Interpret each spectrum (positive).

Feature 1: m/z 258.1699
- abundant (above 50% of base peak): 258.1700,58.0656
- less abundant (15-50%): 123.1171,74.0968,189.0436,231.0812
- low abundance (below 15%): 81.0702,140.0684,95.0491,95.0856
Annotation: Composition C13H24NO4+; not identified further. It comes off at 58 s.
Peaks: m/z 81.0702 C6H9+ loss of C7H15NO4; m/z 95.0491 C6H7O+ loss of C7H17NO3; m/z 95.0856 C7H11+ loss of C6H13NO4; m/z 123.1171 C9H15+ loss of C4H9NO4; m/z 258.1700 C13H24NO4+ (precursor)

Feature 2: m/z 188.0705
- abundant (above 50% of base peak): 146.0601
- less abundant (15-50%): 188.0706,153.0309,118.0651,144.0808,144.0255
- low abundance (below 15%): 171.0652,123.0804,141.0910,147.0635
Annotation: Composition C11H10NO2+; not identified further. It comes off at 60 s.
Peaks: m/z 118.0651 C8H8N+ loss of C3H2O2; m/z 144.0808 C10H10N+ loss of CO2; m/z 146.0601 C9H8NO+ loss of C2H2O; m/z 188.0706 C11H10NO2+ (precursor)

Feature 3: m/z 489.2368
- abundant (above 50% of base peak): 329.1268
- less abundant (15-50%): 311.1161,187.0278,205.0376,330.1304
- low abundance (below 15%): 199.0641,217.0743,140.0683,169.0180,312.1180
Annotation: No annotation. It comes off at 62 s.

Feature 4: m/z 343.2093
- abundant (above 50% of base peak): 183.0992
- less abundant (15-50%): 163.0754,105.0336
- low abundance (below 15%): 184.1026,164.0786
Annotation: Composition C16H32NaO6+; not identified further. It comes off at 62 s.
Peaks: m/z 105.0336 C7H5O+; m/z 163.0754 C10H11O2+ loss of C6H21NaO4; m/z 183.0992 C8H16NaO3+ loss of C8H16O3

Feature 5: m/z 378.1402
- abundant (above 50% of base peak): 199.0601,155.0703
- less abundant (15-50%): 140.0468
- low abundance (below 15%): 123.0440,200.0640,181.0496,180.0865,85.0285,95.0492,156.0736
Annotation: Glucosyringic acid, COc1cc(C(=O)O)cc(OC)c1OC1OC(CO)C(O)C(O)C1O or a close isomer (C15H20O10, [M+NH4]+). Class: Tannins. It comes off at 63 s.
Peaks: m/z 85.0285 C4H5O2+; m/z 95.0492 C6H7O+; m/z 123.0440 C7H7O2+; m/z 140.0468 C7H8O3+•; m/z 155.0703 C8H11O3+; m/z 180.0865 C6H14NO5+ loss of C9H10O5; m/z 181.0496 C9H9O4+ loss of C6H15NO6; m/z 199.0601 C9H11O5+ loss of C6H13NO5
Structure candidates for C15H20O10 [M+NH4]+, most likely first: Glucosyringic acid, COc1cc(C(=O)O)cc(OC)c1OC1OC(CO)C(O)C(O)C1O, p=0.40; Benzoic acid + 1O, 2MeO, O-Hex, COc1cc(C(=O)OC2OC(CO)C(O)C(O)C2O)cc(OC)c1O, p=0.12; other, p=0.48

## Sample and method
Organism: Homo sapiens
MS platform: Q Exactive
Study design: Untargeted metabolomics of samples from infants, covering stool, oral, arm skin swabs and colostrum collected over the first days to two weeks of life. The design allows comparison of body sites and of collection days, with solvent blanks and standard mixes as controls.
Extract: ethanol-water (9:1)
Time: day 5
Method: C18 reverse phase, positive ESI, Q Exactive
Material: arm skin swab
Accession: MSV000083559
